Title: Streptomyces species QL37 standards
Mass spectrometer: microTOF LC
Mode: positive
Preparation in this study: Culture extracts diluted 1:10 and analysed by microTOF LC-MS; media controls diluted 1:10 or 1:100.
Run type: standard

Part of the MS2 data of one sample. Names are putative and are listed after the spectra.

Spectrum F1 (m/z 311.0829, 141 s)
92.046 23
93.053 3
99.051 2
108.043 63
109.046 5
110.051 4
125.057 5 C2H9N2O4+
126.063 2
127.048 7 C5H7N2O2+
141.052 9
154.061 14 C6H8N3O2+
155.073 4
156.011 15 C6H6NO2S+
156.076 100 C6H10N3O2+
157.074 8
173.059 10
218.024 14 C6H8N3O4S+ loss of C6H7N
230.080 11
236.038 3
245.106 36 C12H13N4O2+ loss of H2O2S
246.105 6
311.083 51 C12H15N4O4S+ (precursor)
Spectrum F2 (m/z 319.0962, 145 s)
203.080 2
205.078 2
248.084 18
249.080 3
259.075 6 C18H11O2+ loss of C2H4O2
260.090 6
275.070 6 C18H11O3+ loss of C2H4O
276.079 15
277.086 5 C18H13O3+ loss of C2H2O
291.102 100 C19H15O3+ loss of CO
292.106 21
293.106 7
Spectrum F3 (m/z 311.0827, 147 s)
92.046 37
93.056 3 C3H9O3+
108.043 56
110.060 4 C6H8NO+
124.058 6
127.046 14
131.059 4
139.051 4
140.037 5
141.051 8
154.062 12 C6H8N3O2+
155.072 7 C8H11O3+
156.011 20 C6H6NO2S+
156.075 79 C6H10N3O2+
157.081 4
173.061 8
174.062 4
201.071 3
218.024 19 C6H8N3O4S+ loss of C6H7N
220.017 4
229.075 7
230.078 19
231.076 5
245.103 51 C12H13N4O2+ loss of H2O2S
246.108 7
247.127 4
293.085 4
311.081 100 C12H15N4O4S+ (precursor)
Spectrum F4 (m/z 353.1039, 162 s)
254.059 3
261.091 2 C18H13O2+ loss of C2H4O4
265.086 2 C17H13O3+ loss of C3H4O3
268.075 3
269.083 22 C16H13O4+ loss of C4H4O2
270.085 4
289.087 6 C19H13O3+ loss of CH2O2 + H2O
292.075 7
293.082 11 C18H13O4+ loss of C2H4O2
307.098 15 C19H15O4+ loss of CH2O2
308.102 4
311.094 100 C18H15O5+ loss of C2H2O
312.096 14
317.082 5 C20H13O4+ loss of 2 H2O
335.093 64 C20H15O5+ loss of H2O
336.096 11
353.102 3 C20H17O6+ (precursor)
Spectrum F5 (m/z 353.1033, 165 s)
253.086 5
254.060 4
263.074 5
265.088 4 C17H13O3+ loss of C3H4O3
268.077 4
269.082 27 C16H13O4+ loss of C4H4O2
270.088 5
275.073 3 C18H11O3+ loss of C2H6O3
279.079 5
287.106 4
289.088 7 C19H13O3+ loss of CH2O2 + H2O
290.096 5
291.075 6
292.076 11
293.081 12 C18H13O4+ loss of C2H4O2
294.085 4
305.118 10
307.097 19 C19H15O4+ loss of CH2O2
308.104 5
309.112 7
311.092 100 C18H15O5+ loss of C2H2O
312.095 20
313.102 3
317.080 5 C20H13O4+ loss of 2 H2O
333.115 16
334.117 4
335.094 60 C20H15O5+ loss of H2O
336.095 13
Spectrum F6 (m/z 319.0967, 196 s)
247.069 7
248.083 20
249.090 7 C17H13O2+ loss of C3H2O2
258.087 2
259.079 7
260.078 6
273.089 3
274.097 2
275.086 5
276.077 21
278.077 3
289.097 2
291.103 100 C19H15O3+ loss of CO
292.108 18
293.111 2
304.073 6
319.093 4 C20H15O4+ (precursor)
Spectrum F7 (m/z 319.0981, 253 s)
202.080 4
230.075 2
231.081 3
232.086 2
245.097 4 C18H13O+ loss of C2H2O3
247.077 3
248.083 4
258.069 3
259.075 3
260.084 3
261.091 5 C18H13O2+ loss of C2H2O2
272.083 3
273.093 13 C19H13O2+ loss of CH2O2
274.096 3
275.078 3
276.078 16
277.081 4
286.063 2
287.071 4 C19H11O3+ loss of CH4O
289.077 4
290.092 2
291.102 6 C19H15O3+ loss of CO
301.088 10 C20H13O3+ loss of H2O
302.092 4
303.072 3
304.074 89
305.079 15
319.097 100 C20H15O4+ (precursor)
Spectrum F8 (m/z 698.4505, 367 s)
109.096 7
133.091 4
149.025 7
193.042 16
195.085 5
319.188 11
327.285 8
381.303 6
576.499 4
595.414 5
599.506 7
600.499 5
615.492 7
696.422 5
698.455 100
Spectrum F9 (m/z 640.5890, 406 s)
255.236 25
256.230 4
283.263 100 C18H35O2+
284.268 20
285.271 4
311.295 28 C20H39O2+
312.295 8
313.170 2
369.214 2
575.475 2
617.405 2
617.914 3
640.592 7 C39H78NO5+ (precursor)
Spectrum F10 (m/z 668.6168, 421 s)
95.080 3
97.105 2
283.265 82 C18H35O2+
284.266 14
311.296 100 C20H39O2+
312.299 21
313.303 3
666.454 3
668.617 7 C41H82NO5+ (precursor)

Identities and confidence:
F1 (311.0829): Neutral formula C12H14N4O4S ([M+H]+); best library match Sulfadimethoxine, SMILES COc1cc(NS(=O)(=O)c2ccc(N)cc2)nc(OC)n1. The spectrum does not separate it from Sulfadoxine (COc1ncnc(NS(=O)(=O)c2ccc(N)cc2)c1OC).
F2 (319.0962): Ion formula C20H15O4+; adduct and structure open. Confidence 0.98.
F3 (311.0827): C12H14N4O4S, [M+H]+: Sulfadimethoxine or an isomer (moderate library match). c1cc(N)ccc1S(=O)(=O)Nc1cc(OC)nc(OC)n1
F4 (353.1039): Neutral formula C20H16O6 ([M+H]+); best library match 3,6-dihydroxy-8-methoxy-3-methyl-2,4-dihydrobenzo[a]anthracene-1,7,12-trione, SMILES COc1cccc2c1C(=O)c1c(O)cc3c(c1C2=O)C(=O)CC(C)(O)C3.
F5 (353.1033): Level 3: C20H16O6 | [M+H]+ | 3,6-dihydroxy-8-methoxy-3-methyl-2,4-dihydrobenzo[a]anthracene-1,7,12-trione or isomer | COc1cccc2c1C(=O)c1c(O)cc3c(c1C2=O)C(=O)CC(C)(O)C3
F6 (319.0967): Ion formula C20H15O4+; adduct and structure open. Confidence 0.98.
F7 (319.0981): Ion formula C20H15O4+; adduct and structure open.
F8 (698.4505): No annotation.
F9 (640.5890): Best ion formula, uncertain: C39H78NO5+.
F10 (668.6168): Best ion formula, uncertain: C41H82NO5+.
